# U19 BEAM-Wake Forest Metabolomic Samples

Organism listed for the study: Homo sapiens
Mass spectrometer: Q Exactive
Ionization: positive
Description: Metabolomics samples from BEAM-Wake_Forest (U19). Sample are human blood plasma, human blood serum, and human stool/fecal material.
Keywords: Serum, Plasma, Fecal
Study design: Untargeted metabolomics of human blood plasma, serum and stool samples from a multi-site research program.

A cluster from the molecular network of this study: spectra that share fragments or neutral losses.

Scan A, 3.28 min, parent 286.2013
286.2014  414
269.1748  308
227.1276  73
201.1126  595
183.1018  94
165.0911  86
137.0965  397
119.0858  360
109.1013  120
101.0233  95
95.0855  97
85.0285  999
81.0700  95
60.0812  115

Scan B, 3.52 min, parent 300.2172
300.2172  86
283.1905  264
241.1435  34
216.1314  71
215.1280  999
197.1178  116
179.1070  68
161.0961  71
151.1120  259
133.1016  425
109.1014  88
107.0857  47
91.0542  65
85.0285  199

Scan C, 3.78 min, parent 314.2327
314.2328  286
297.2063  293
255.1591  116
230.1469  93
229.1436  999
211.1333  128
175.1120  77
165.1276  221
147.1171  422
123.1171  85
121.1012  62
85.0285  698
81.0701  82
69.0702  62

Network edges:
C vs B: delta m/z 14.0155, +CH2
C vs A: delta m/z 28.0314, +C2H4

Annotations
C: acylcarnitine; CAR 10:1; C17H31NO4; [M+H]+.
B: Composition C16H30NO4+; not identified further.
A: acylcarnitine; CAR 8:1; C15H27NO4; [M+H]+.
